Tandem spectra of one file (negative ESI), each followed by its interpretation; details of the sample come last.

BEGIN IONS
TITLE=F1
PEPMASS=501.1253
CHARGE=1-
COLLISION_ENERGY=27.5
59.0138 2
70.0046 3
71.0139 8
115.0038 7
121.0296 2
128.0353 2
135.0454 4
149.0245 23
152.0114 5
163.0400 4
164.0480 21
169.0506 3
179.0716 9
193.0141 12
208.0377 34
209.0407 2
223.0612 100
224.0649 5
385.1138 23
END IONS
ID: Likely formula C21H26O14 ([M-H]-, ion C21H25O14-). (p = 0.97).
Peak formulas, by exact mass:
71.0139: C3H3O2-
115.0038: C4H3O4-
135.0454: C8H7O2-
149.0245: C8H5O3-
163.0400: C9H7O3-
164.0480: C9H8O3-•
179.0716: C10H11O3-
193.0141: C9H5O5-
208.0377: C10H8O5-•
223.0612: C11H11O5-
385.1138: C17H21O10-

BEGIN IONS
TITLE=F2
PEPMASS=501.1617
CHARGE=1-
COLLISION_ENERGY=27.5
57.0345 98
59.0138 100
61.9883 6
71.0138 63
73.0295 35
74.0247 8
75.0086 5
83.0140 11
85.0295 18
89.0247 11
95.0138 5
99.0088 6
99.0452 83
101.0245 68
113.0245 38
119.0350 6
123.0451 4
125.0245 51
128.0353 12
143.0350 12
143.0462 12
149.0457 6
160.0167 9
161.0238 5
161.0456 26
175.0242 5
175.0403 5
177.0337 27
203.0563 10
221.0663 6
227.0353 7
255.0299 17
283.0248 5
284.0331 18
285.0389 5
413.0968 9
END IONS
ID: Likely formula C22H30O13 ([M-H]-, ion C22H29O13-). (p = 0.98).
Peak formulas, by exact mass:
57.0345: C3H5O-
59.0138: C2H3O2-
71.0138: C3H3O2-
73.0295: C3H5O2-
75.0086: C2H3O3-
83.0140: C4H3O2-
85.0295: C4H5O2-
89.0247: C3H5O3-
95.0138: C5H3O2-
99.0088: C4H3O3-
99.0452: C5H7O2-
101.0245: C4H5O3-
113.0245: C5H5O3-
119.0350: C4H7O4-
123.0451: C7H7O2-
125.0245: C6H5O3-
143.0350: C6H7O4-
149.0457: C5H9O5-
161.0238: C9H5O3-
161.0456: C6H9O5-
175.0242: C6H7O6-
175.0403: C10H7O3-
203.0563: C8H11O6-
221.0663: C8H13O7-
227.0353: C13H7O4-

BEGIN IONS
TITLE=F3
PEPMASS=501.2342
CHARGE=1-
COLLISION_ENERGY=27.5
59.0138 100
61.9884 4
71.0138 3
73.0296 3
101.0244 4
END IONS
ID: Likely formula C24H38O11 ([M-H]-, ion C24H37O11-). Likely class: Prenol lipids. (p = 0.97).
Peak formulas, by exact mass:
59.0138: C2H3O2-
101.0244: C4H5O3-

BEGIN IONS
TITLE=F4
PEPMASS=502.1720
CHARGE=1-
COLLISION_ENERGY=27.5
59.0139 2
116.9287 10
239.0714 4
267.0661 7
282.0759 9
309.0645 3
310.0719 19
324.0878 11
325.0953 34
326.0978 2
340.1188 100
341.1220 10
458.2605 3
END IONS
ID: Likely formula C25H29NO10 ([M-H]-, ion C25H28NO10-). (p = 0.98).
Peak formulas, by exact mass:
267.0661: C16H11O4-
310.0719: C17H12NO5-
324.0878: C18H14NO5-
325.0953: C18H15NO5-•
340.1188: C19H18NO5-

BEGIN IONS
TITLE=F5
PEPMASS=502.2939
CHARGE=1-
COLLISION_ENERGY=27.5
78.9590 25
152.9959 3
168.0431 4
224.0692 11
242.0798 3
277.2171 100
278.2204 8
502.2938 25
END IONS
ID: Likely formula C25H46NO7P ([M-H]-, ion C25H45NO7P-). Likely class: Glycerophospholipids. (p = 0.99).
Ranked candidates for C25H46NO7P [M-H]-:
43% CCC=CCC=CCC=CCCCCCCCC(=O)OCC(O)COP(=O)(O)OCCN(C)C
57% other
Peak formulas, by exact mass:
78.9590: O3P-
168.0431: C4H11NO4P-
224.0692: C7H15NO5P-
277.2171: C18H29O2-
502.2938: C25H45NO7P- (precursor)

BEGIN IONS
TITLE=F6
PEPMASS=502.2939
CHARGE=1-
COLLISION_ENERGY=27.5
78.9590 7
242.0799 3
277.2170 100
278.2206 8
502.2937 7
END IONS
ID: Likely formula C25H46NO7P ([M-H]-, ion C25H45NO7P-). Likely class: Glycerophospholipids. (p = 0.99).
Ranked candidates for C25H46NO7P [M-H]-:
43% CCC=CCC=CCC=CCCCCCCCC(=O)OCC(O)COP(=O)(O)OCCN(C)C
57% other
Peak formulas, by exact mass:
78.9590: O3P-
277.2170: C18H29O2-
502.2937: C25H45NO7P- (precursor)

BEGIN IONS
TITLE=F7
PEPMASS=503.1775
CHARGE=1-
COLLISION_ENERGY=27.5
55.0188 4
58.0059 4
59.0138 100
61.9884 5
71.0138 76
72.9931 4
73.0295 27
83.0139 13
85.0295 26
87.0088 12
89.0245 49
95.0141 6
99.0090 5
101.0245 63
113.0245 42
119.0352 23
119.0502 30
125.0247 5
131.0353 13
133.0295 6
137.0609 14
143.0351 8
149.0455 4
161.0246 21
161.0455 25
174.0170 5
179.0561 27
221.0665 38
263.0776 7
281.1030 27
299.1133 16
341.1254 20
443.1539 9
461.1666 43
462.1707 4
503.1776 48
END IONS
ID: Ion formula C22H31O13-; adduct and structure open. (p = 1.00).
Peak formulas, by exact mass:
55.0188: C3H3O-
59.0138: C2H3O2-
71.0138: C3H3O2-
72.9931: C2HO3-
73.0295: C3H5O2-
83.0139: C4H3O2-
85.0295: C4H5O2-
87.0088: C3H3O3-
89.0245: C3H5O3-
95.0141: C5H3O2-
99.0090: C4H3O3-
101.0245: C4H5O3-
113.0245: C5H5O3-
119.0352: C4H7O4-
119.0502: C8H7O-
125.0247: C6H5O3-
131.0353: C5H7O4-
133.0295: C8H5O2-
137.0609: C8H9O2-
143.0351: C6H7O4-
161.0246: C9H5O3-
161.0455: C6H9O5-
179.0561: C6H11O6-
221.0665: C8H13O7-
263.0776: C10H15O8-
281.1030: C14H17O6-
299.1133: C14H19O7-
341.1254: C16H21O8-
461.1666: C20H29O12-
503.1776: C22H31O13- (precursor)

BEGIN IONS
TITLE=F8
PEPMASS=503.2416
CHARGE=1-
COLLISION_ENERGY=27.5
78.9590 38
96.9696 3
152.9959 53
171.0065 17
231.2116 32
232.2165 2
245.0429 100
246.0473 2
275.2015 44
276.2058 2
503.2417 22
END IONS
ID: LPG 18:4, C24H41O9P, [M-H]-; lysophosphatidylglycerol by its class-specific fragments.
Peak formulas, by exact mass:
78.9590: O3P-
152.9959: C3H6O5P-
171.0065: C3H8O6P-
231.2116: C17H27-
245.0429: C6H14O8P-
275.2015: C18H27O2-
503.2417: C24H40O9P- (precursor)

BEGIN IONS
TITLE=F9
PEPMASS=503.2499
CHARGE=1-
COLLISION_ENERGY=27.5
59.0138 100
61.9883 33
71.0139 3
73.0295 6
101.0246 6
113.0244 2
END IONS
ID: Ion formula C24H39O11-; adduct and structure open. (p = 0.99).
Peak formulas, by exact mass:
59.0138: C2H3O2-
73.0295: C3H5O2-
101.0246: C4H5O3-

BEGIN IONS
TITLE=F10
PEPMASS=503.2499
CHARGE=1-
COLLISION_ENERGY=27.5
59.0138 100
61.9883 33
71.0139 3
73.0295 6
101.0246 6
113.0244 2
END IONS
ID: Ion formula C24H39O11-; adduct and structure open. (p = 0.99).
Peak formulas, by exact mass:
59.0138: C2H3O2-
73.0295: C3H5O2-
101.0246: C4H5O3-

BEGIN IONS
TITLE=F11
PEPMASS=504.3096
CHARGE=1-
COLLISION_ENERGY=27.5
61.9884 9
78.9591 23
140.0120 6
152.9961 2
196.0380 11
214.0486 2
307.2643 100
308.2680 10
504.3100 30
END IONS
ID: LPE 20:2, C25H48NO7P, [M-H]-; lysophosphatidylethanolamine by its class-specific fragments. The chain is known only by its carbons and double bonds.
Peak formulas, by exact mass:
78.9591: O3P-
140.0120: C2H7NO4P-
196.0380: C5H11NO5P-
307.2643: C20H35O2-
504.3100: C25H47NO7P- (precursor)

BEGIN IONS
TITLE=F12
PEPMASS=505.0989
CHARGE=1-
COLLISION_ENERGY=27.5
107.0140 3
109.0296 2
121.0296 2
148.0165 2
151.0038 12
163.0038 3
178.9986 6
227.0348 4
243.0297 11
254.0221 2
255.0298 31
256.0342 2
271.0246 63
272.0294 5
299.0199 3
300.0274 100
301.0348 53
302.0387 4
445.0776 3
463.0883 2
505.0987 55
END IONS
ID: Neutral formula C23H22O13 ([M-H]-); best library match Quercetin-3-O-glucosyl-6''-acetate, SMILES CC(=O)OCC1OC(Oc2c(-c3ccc(O)c(O)c3)oc3cc(O)cc(O)c3c2=O)C(O)C(O)C1O. Stereochemistry is not determined. (Phenylpropanoids and polyketides / Flavonoids). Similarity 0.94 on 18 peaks.
Peak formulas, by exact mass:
121.0296: C7H5O2-
227.0348: C13H7O4-
243.0297: C13H7O5-
300.0274: C15H8O7-•
505.0987: C23H21O13- (precursor)

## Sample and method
Species named by the depositors: Allium macrostemon
Instrument: Q Exactive
Data set: Reference metabolome of Allium macrostemon, several tissues, redundant spectra removed
